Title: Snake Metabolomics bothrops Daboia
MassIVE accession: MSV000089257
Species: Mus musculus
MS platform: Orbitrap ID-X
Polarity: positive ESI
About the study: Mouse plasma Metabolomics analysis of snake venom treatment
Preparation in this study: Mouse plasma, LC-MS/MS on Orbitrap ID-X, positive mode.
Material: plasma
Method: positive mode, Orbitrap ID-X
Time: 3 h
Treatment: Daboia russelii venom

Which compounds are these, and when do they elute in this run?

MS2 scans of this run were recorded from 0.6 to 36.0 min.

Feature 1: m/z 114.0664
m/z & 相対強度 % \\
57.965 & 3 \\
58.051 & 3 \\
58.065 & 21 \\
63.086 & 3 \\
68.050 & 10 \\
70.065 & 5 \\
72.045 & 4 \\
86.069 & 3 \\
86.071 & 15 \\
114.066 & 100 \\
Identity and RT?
Ion C4H8N3O+, likely [M+H]+ of C4H7N3O; structure open. tR 1.5 min.
Candidates, with the chance of each: 0.35 Creatinine, CN1CC(=O)NC1=N as [M+H]+; 0.07 Creatine, CN(CC(=O)O)C(=N)N as [M+H-H2O]+; 0.03 4-methyl-1,5-dihydro-1,2,4-triazin-6-one, CN1C=NNC(=O)C1 as [M+H]+; 0.55 something else
Assigned peaks: 114.066 precursor; 86.071 C3H8N3+ (CO lost); 72.045 C3H6NO+ (CH2N2 lost); 58.065 C3H8N+ (CN2O lost)

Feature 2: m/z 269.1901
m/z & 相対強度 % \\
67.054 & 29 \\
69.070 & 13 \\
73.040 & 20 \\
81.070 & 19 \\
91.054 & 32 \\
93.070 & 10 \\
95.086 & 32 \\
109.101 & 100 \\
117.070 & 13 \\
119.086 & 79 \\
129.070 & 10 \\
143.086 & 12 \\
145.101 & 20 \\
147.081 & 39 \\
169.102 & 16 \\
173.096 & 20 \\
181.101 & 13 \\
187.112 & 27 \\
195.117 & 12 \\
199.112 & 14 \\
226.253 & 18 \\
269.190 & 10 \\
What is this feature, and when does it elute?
Composition C19H25O+; not identified further. tR 29.2 min.
Assigned peaks: 269.190 precursor; 199.112 C14H15O+ (C5H10 lost); 195.117 C15H15+ (C4H10O lost); 187.112 C13H15O+ (C6H10 lost); 181.101 C14H13+ (C5H12O lost); 173.096 C12H13O+ (C7H12 lost); 169.102 C13H13+; 147.081 C10H11O+; 145.101 C11H13+; 143.086 C11H11+; 129.070 C10H9+; 119.086 C9H11+; 117.070 C9H9+; 109.101 C8H13+; 95.086 C7H11+; 93.070 C7H9+; 91.054 C7H7+; 81.070 C6H9+; 69.070 C5H9+; 67.054 C5H7+

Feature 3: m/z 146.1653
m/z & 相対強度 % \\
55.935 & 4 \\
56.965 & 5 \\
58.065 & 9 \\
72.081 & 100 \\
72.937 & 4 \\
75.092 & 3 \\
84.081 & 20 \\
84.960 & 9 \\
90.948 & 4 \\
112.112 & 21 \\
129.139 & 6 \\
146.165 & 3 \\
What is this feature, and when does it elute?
spermidine, C7H19N3, [M+H]+, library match (level 2). SMILES NCCCCNCCCN. Belongs to Organic nitrogen compounds > Organonitrogen compounds. tR 1.2 min.
Assigned peaks: 146.165 precursor; 129.139 C7H17N2+ (NH3 lost); 75.092 C3H11N2+ (C4H9N lost); 72.081 C4H10N+ (C3H10N2 lost); 58.065 C3H8N+ (C4H12N2 lost)

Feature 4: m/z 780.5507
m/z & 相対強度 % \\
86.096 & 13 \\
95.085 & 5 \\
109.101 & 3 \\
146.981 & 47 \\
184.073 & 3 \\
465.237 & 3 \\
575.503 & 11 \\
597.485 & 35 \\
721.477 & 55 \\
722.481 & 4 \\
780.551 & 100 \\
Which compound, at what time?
Ion C42H80NNaO8P+, likely [M+Na]+ of C42H80NO8P; structure open. Likely class: Glycerophospholipids. tR 30.8 min.
Assigned peaks: 780.551 precursor; 721.477 C39H71NaO8P+ (C3H9N lost); 465.237 C23H39NaO6P+; 146.981 C2H5NaO4P+; 109.101 C8H13+; 95.085 C7H11+; 86.096 C5H12N+

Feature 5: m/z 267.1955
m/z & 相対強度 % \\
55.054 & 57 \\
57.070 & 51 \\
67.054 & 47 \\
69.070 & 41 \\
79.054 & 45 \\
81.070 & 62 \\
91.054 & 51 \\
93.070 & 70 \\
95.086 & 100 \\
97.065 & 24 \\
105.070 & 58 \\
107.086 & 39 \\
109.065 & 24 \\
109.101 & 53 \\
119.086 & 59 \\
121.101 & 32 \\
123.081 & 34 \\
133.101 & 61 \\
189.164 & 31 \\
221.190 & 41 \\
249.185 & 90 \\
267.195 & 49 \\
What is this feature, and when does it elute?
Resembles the [M+H-2H2O]+ spectrum of FA 18:2;O3 (m/z 293.2111); the precursor differs by -C2H2. Ion formula C16H27O3+. The scaffold is a hypothesis. tR 30.0 min.
Assigned peaks: 267.195 precursor; 249.185 C16H25O2+ (H2O lost); 221.190 C15H25O+ (CH2O2 lost); 133.101 C10H13+; 123.081 C8H11O+; 121.101 C9H13+; 119.086 C9H11+; 109.101 C8H13+; 109.065 C7H9O+; 107.086 C8H11+; 105.070 C8H9+; 97.065 C6H9O+; 95.086 C7H11+; 93.070 C7H9+; 91.054 C7H7+; 81.070 C6H9+; 79.054 C6H7+; 69.070 C5H9+; 67.054 C5H7+; 57.070 C4H9+; 55.054 C4H7+

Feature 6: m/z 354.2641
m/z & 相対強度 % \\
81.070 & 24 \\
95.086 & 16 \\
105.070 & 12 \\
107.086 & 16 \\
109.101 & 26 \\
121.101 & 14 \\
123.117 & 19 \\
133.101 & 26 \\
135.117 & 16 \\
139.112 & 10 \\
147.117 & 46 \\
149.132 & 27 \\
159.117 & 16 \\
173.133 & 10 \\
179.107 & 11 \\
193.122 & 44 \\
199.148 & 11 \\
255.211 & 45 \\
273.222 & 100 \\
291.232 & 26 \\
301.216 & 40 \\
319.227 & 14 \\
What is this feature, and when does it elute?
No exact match. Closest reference: 1-Naphthalenepentanoic acid, decahydro-5-(methoxycarbonyl)-beta,5,8a-trimethyl-2-methylene-, C=C1CCC2C(C)(C(=O)OC)CCCC2(C)C1CCC(C)CC(=O)O ([M+NH4]+ 368.2795), shifted by -14.0157 (-CH2). That gives C20H32O4 ([M+NH4]+). The scaffold is a hypothesis. tR 29.7 min.
Assigned peaks: 319.227 C20H31O3+ (H2O + NH3 lost); 301.216 C20H29O2+ (2 H2O + NH3 lost); 291.232 C19H31O2+ (CH5NO2 lost); 273.222 C19H29O+ (CH7NO3 lost); 255.211 C19H27+ (CH9NO4 lost); 193.122 C12H17O2+; 173.133 C13H17+; 159.117 C12H15+; 149.132 C11H17+; 147.117 C11H15+; 139.112 C9H15O+; 135.117 C10H15+; 133.101 C10H13+; 123.117 C9H15+; 121.101 C9H13+; 109.101 C8H13+; 107.086 C8H11+; 105.070 C8H9+; 95.086 C7H11+; 81.070 C6H9+

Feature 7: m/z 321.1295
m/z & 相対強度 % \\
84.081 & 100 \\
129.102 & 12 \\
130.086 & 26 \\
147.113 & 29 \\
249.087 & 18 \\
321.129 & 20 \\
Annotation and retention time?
Ion C12H21N2O8+, likely [M+H]+ of C12H20N2O8; structure open. Likely class: Carboxylic acids and derivatives. tR 1.9 min.
Candidates for C12H20N2O8 [M+H]+, with the chance of each: 0.07 NCCCCC(NC(=O)C(O)(CC(=O)O)CC(=O)O)C(=O)O (in silico); 0.05 NCCCCC(NC(=O)CC(O)(CC(=O)O)C(=O)O)C(=O)O (in silico); 0.05 NC(CCCCNC(=O)C(O)(CC(=O)O)CC(=O)O)C(=O)O; 0.83 something else
Assigned peaks: 321.129 precursor; 249.087 C12H13N2O4+ (H8O4 lost); 147.113 C6H15N2O2+; 130.086 C6H12NO2+; 129.102 C6H13N2O+; 84.081 C5H10N+

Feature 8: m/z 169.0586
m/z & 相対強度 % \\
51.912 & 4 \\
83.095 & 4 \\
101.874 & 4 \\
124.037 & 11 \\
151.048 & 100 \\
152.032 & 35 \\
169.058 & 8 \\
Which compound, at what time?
Glutamine, NC(=O)CCC(N)C(=O)O; C5H10N2O3, [M+Na]+. No standard was run. Likely class: Carboxylic acids and derivatives. tR 1.5 min.
Candidates for C5H10N2O3 [M+Na]+, with the chance of each: 0.94 Glutamine, NC(=O)CCC(N)C(=O)O; 0.06 something else
Assigned peaks: 169.058 precursor; 152.032 C5H7NNaO3+ (NH3 lost); 151.048 C5H8N2NaO2+ (H2O lost); 124.037 C4H7NNaO2+ (CH3NO lost)

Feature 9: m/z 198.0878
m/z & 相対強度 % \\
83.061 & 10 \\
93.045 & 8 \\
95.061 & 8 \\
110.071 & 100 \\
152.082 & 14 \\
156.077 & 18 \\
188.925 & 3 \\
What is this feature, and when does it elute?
Level 2: N-Acetylhistidine | C8H11N3O3 | [M+H]+ | CC(=O)NC(Cc1cnc[nH]1)C(=O)O Regioisomers cannot be ruled out by MS2. tR 1.7 min.
Assigned peaks: 156.077 C6H10N3O2+ (C2H2O lost); 152.082 C7H10N3O+ (CH2O2 lost); 110.071 C5H8N3+ histidine immonium; 95.061 C5H7N2+; 93.045 C5H5N2+; 83.061 C4H7N2+

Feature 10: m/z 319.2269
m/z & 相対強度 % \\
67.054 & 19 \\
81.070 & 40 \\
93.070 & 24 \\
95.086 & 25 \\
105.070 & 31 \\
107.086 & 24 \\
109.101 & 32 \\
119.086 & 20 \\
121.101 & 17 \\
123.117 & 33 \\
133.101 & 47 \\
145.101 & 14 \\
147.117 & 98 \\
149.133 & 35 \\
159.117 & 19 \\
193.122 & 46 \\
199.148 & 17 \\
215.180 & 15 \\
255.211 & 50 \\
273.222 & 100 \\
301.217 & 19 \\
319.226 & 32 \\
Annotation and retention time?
Ion C20H31O3+, likely [M+H]+ of C20H30O3; structure open. Likely class: Prenol lipids. tR 29.7 min.
Candidates, with the chance of each: 0.12 Isosteviol, CC12CCC3C(CCC4C(C)(C(=O)O)CCCC34C)(CC1=O)C2 as [M+H]+; 0.12 Steviol, C=C1CC23CCC4C(C)(C(=O)O)CCCC4(C)C2CCC1(O)C3 as [M+H]+; 0.04 C=C1CCC2C(C)(C(=O)O)CCCC2(C)C1CCC(=CCO)CO as [M+H-H2O]+; 0.72 something else
Assigned peaks: 319.226 precursor; 301.217 C20H29O2+ (H2O lost); 273.222 C19H29O+ (CH2O2 lost); 255.211 C19H27+ (CH2O2 + H2O lost); 215.180 C16H23+; 199.148 C15H19+; 193.122 C12H17O2+; 159.117 C12H15+; 149.133 C11H17+; 147.117 C11H15+; 145.101 C11H13+; 133.101 C10H13+; 123.117 C9H15+; 121.101 C9H13+; 119.086 C9H11+; 109.101 C8H13+; 107.086 C8H11+; 105.070 C8H9+; 95.086 C7H11+; 93.070 C7H9+; 81.070 C6H9+; 67.054 C5H7+

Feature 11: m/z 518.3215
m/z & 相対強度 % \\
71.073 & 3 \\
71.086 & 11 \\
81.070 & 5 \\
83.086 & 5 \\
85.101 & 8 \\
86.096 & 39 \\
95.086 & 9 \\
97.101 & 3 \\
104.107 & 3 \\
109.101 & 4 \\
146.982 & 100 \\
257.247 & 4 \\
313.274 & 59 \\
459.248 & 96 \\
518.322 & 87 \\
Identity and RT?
Composition C24H50NNaO7P+; not identified further. Likely class: Glycerophospholipids. tR 30.8 min.
Assigned peaks: 518.322 precursor; 459.248 C21H41NaO7P+ (C3H9N lost); 313.274 C19H37O3+; 257.247 C16H33O2+; 146.982 C2H5NaO4P+; 109.101 C8H13+; 95.086 C7H11+; 86.096 C5H12N+; 85.101 C6H13+; 83.086 C6H11+; 81.070 C6H9+; 71.086 C5H11+

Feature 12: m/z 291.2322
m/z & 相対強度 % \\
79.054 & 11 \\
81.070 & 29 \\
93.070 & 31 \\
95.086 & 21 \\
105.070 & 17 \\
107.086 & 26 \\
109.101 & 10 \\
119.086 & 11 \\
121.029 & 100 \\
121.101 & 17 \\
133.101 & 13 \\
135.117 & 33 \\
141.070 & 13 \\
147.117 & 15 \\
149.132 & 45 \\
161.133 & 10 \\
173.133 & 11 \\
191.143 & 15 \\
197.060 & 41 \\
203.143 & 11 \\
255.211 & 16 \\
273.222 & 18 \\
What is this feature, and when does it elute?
Composition C19H31O2+; not identified further. tR 29.7 min.
Assigned peaks: 273.222 C19H29O+ (H2O lost); 255.211 C19H27+ (2 H2O lost); 203.143 C14H19O+ (C5H12O lost); 191.143 C13H19O+; 173.133 C13H17+; 161.133 C12H17+; 149.132 C11H17+; 147.117 C11H15+; 141.070 C11H9+; 135.117 C10H15+; 133.101 C10H13+; 121.101 C9H13+; 121.029 C7H5O2+; 119.086 C9H11+; 109.101 C8H13+; 107.086 C8H11+; 105.070 C8H9+; 95.086 C7H11+; 93.070 C7H9+; 81.070 C6H9+; 79.054 C6H7+

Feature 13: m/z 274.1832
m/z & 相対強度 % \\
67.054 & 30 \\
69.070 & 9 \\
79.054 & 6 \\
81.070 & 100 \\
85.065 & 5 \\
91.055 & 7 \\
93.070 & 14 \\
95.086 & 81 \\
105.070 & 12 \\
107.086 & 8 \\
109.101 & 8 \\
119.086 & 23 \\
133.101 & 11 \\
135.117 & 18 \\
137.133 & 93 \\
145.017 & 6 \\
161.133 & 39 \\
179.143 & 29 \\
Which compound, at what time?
Ion formula probably C14H28NO2S+. tR 28.6 min.
Assigned peaks: 179.143 C12H19O+ (C2H9NOS lost); 161.133 C12H17+; 137.133 C10H17+; 135.117 C10H15+; 133.101 C10H13+; 119.086 C9H11+; 109.101 C8H13+; 107.086 C8H11+; 105.070 C8H9+; 95.086 C7H11+; 93.070 C7H9+; 91.055 C7H7+; 85.065 C5H9O+; 81.070 C6H9+; 79.054 C6H7+; 69.070 C5H9+; 67.054 C5H7+

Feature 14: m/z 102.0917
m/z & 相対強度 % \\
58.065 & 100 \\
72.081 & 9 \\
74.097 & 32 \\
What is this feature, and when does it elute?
Composition C5H12NO+; not identified further. tR 2.3 min.
Assigned peaks: 74.097 C4H12N+ (CO lost); 72.081 C4H10N+ (CH2O lost); 58.065 C3H8N+ (C2H4O lost)

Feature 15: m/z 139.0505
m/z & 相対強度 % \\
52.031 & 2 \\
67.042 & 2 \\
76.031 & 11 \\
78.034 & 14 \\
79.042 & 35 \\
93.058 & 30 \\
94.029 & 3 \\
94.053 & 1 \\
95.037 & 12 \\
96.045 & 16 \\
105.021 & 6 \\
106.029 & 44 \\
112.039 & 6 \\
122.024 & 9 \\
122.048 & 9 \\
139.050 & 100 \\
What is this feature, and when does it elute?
Level 3: C6H6N2O2 | [M+H]+ | Nicotinamide N-oxide or isomer | c1c(C(N)=O)ccc[n+]1[O-]. tR 2.4 min.
Assigned peaks: 139.050 precursor; 122.048 C6H6N2O+•; 122.024 C6H4NO2+ (NH3 lost); 112.039 C5H6NO2+ (HCN lost); 96.045 C5H6NO+ (HNCO lost); 95.037 C5H5NO+•; 94.029 C5H4NO+ (CH3NO lost); 79.042 C5H5N+•; 78.034 C5H4N+ (CH3NO2 lost)

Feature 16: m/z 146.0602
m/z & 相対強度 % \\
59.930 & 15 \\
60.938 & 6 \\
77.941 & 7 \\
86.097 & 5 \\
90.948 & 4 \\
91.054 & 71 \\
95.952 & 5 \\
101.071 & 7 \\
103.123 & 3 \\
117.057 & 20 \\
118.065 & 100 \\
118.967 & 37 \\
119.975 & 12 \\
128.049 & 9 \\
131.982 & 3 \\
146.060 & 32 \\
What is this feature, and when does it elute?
Composition C9H8NO+; not identified further. Possibly formed in the source. tR 8.6 min.
Assigned peaks: 146.060 precursor; 128.049 C9H6N+ (H2O lost); 118.065 C8H8N+ (CO lost); 117.057 C8H7N+•; 91.054 C7H7+ (C2HNO lost)

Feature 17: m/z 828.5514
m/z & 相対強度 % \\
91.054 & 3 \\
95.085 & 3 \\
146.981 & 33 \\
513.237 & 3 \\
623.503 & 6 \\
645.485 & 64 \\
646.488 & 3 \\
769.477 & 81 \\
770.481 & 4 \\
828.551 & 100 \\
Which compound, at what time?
Ion C46H80NNaO8P+, likely [M+Na]+ of C46H80NO8P; structure open. tR 33.4 min.
Assigned peaks: 828.551 precursor; 769.477 C43H71NaO8P+ (C3H9N lost); 513.237 C27H39NaO6P+; 146.981 C2H5NaO4P+; 91.054 C7H7+

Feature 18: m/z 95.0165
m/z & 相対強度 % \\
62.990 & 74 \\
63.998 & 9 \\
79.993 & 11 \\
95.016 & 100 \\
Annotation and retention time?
Composition C2H7O2S+; not identified further. tR 2.1 min.
Assigned peaks: 95.016 precursor; 62.990 CH3OS+ (CH4O lost)

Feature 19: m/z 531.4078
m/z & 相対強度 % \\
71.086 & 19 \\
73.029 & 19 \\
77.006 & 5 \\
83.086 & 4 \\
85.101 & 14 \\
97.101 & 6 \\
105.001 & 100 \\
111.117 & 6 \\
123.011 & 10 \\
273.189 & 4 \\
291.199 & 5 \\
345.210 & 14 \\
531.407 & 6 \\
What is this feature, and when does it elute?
[M+H]+ of C30H58O5S; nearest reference C(CCCCCCCCC)CCOC(=O)CCSCCC(=O)OCCCCCCC(O)CCCCC, or a close isomer. The spectrum does not place double bonds or branches. tR 32.3 min.
Assigned peaks: 531.407 precursor; 345.210 C18H33O4S+; 291.199 C15H31O3S+; 273.189 C15H29O2S+; 123.011 C3H7O3S+; 111.117 C8H15+; 105.001 C3H5O2S+; 97.101 C7H13+; 85.101 C6H13+; 83.086 C6H11+; 77.006 C2H5OS+; 73.029 C3H5O2+; 71.086 C5H11+

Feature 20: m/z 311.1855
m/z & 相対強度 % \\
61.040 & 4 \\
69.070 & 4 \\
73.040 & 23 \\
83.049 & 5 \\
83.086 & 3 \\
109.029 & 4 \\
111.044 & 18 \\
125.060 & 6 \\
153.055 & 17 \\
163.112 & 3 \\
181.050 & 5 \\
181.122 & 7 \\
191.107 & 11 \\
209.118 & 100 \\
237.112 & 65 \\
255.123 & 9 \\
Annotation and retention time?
Composition C17H27O5+; not identified further. tR 29.3 min.
Assigned peaks: 255.123 C13H19O5+ (C4H8 lost); 237.112 C13H17O4+ (C4H10O lost); 209.118 C12H17O3+; 191.107 C12H15O2+; 181.122 C11H17O2+; 181.050 C9H9O4+; 153.055 C8H9O3+; 125.060 C7H9O2+; 111.044 C6H7O2+; 83.049 C5H7O+; 69.070 C5H9+

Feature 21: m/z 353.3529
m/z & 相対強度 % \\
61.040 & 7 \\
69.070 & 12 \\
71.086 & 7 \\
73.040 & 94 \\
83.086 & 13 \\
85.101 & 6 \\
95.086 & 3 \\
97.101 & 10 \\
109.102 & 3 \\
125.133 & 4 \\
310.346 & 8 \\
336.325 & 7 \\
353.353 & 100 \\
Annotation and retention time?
C22H45N2O+ fits the precursor and fragments; [M+H]+ of C22H44N2O. Structure not assigned. tR 29.5 min.
Assigned peaks: 353.353 precursor; 310.346 C21H44N+ (HNCO lost); 125.133 C9H17+; 97.101 C7H13+; 85.101 C6H13+; 83.086 C6H11+; 73.040 C2H5N2O+; 71.086 C5H11+; 69.070 C5H9+

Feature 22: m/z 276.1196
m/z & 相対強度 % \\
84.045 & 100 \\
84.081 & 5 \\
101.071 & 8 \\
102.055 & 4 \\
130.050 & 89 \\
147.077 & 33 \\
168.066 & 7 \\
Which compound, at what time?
Composition C10H18N3O6+; not identified further. Likely class: Carboxylic acids and derivatives. tR 1.6 min.
Assigned peaks: 168.066 C8H10NO3+; 147.077 C5H11N2O3+; 130.050 C5H8NO3+; 102.055 C4H8NO2+; 101.071 C4H9N2O+; 84.081 C5H10N+; 84.045 C4H6NO+

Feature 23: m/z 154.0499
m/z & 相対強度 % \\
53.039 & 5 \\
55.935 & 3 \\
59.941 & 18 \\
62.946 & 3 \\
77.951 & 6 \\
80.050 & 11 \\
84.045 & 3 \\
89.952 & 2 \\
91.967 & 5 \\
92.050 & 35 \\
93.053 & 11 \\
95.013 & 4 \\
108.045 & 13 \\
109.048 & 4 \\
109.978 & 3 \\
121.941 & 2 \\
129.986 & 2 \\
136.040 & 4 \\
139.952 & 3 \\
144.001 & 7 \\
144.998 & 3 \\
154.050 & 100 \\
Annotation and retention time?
Ion C7H8NO3+, likely [M+H]+ of C7H7NO3; structure open. Likely class: Pyridines and derivatives. tR 4.3 min.
Candidates for C7H7NO3 [M+H]+, with the chance of each: 0.45 1-methyl-4-oxopyridine-3-carboxylic acid, Cn1ccc(=O)c(C(=O)O)c1; 0.09 4-Hydroxy-6-methylnicotinic acid, Cc1cc(=O)c(C(=O)O)c[nH]1; 0.46 something else
Assigned peaks: 154.050 precursor; 136.040 C7H6NO2+ (H2O lost); 108.045 C6H6NO+ (CH2O2 lost); 95.013 C5H3O2+ (C2H5NO lost); 92.050 C6H6N+ (CH2O3 lost); 84.045 C4H6NO+ (C3H2O2 lost); 80.050 C5H6N+ (C2H2O3 lost); 53.039 C4H5+

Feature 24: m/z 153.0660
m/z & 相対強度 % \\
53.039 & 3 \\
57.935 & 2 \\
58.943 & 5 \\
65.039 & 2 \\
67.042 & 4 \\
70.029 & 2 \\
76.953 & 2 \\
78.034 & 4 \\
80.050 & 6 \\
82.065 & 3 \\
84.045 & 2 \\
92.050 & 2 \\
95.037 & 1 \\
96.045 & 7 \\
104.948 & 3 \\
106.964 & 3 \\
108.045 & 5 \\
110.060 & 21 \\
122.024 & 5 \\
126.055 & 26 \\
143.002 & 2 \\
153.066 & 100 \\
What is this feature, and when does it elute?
N1-Methyl-2-pyridone-5-carboxamide, Cn1cc(C(N)=O)ccc1=O; C7H8N2O2, [M+H]+. No standard was run. Likely class: Pyridines and derivatives. tR 4.5 min.
Candidates for C7H8N2O2 [M+H]+, with the chance of each: 0.93 N1-Methyl-2-pyridone-5-carboxamide, Cn1cc(C(N)=O)ccc1=O; 0.07 something else
Assigned peaks: 153.066 precursor; 126.055 C6H8NO2+ (HCN lost); 122.024 C6H4NO2+ (CH5N lost); 110.060 C6H8NO+ (HNCO lost); 108.045 C6H6NO+ (CH3NO lost); 96.045 C5H6NO+ (C2H3NO lost); 92.050 C6H6N+ (CH3NO2 lost); 84.045 C4H6NO+ (C3H3NO lost); 82.065 C5H8N+ (C2HNO2 lost); 80.050 C5H6N+ (C2H3NO2 lost); 78.034 C5H4N+ (C2H5NO2 lost); 70.029 C3H4NO+ (C4H5NO lost); 65.039 C5H5+ (C2H4N2O2 lost); 53.039 C4H5+

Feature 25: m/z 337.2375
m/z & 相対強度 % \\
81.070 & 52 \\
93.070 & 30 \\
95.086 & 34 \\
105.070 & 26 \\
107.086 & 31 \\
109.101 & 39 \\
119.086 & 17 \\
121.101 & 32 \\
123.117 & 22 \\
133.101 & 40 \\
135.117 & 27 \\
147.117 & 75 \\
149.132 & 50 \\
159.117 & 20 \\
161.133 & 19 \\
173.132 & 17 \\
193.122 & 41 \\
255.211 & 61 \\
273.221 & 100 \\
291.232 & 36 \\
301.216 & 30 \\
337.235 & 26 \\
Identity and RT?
Composition C20H33O4+; not identified further. tR 29.7 min.
Assigned peaks: 337.235 precursor; 301.216 C20H29O2+ (2 H2O lost); 291.232 C19H31O2+ (CH2O2 lost); 273.221 C19H29O+ (CH2O2 + H2O lost); 255.211 C19H27+ (CH6O4 lost); 193.122 C12H17O2+; 173.132 C13H17+; 161.133 C12H17+; 159.117 C12H15+; 149.132 C11H17+; 147.117 C11H15+; 135.117 C10H15+; 133.101 C10H13+; 123.117 C9H15+; 121.101 C9H13+; 119.086 C9H11+; 109.101 C8H13+; 107.086 C8H11+; 105.070 C8H9+; 95.086 C7H11+; 93.070 C7H9+; 81.070 C6H9+

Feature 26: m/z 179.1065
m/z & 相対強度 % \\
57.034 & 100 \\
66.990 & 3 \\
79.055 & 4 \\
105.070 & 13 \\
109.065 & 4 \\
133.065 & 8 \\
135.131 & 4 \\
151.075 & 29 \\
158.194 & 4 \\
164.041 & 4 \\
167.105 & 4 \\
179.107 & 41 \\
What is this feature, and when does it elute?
Ion C11H15O2+, likely [M+H]+ of C11H14O2; structure open. tR 28.8 min.
Candidates for C11H14O2 [M+H]+, with the chance of each: 0.05 5-phenylvaleric acid, O=C(O)CCCCc1ccccc1; 0.05 1-phenylethyl propionate, CCC(=O)OC(C)c1ccccc1; 0.90 something else
Assigned peaks: 179.107 precursor; 151.075 C9H11O2+ (C2H4 lost); 133.065 C9H9O+ (C2H6O lost); 105.070 C8H9+ (C3H6O2 lost); 57.034 C3H5O+

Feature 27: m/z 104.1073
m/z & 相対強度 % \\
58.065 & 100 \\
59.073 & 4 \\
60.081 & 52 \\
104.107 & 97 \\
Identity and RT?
Choline, C[N+](C)(C)CCO; C5H14NO, [M]+. No standard was run. Likely class: Organonitrogen compounds. tR 1.5 min.
Candidates for C5H14NO [M]+, with the chance of each: 0.92 Choline, C[N+](C)(C)CCO; 0.08 something else
Assigned peaks: 104.107 precursor; 60.081 C3H10N+ protonated trimethylamine; 58.065 C3H8N+ dimethyliminium
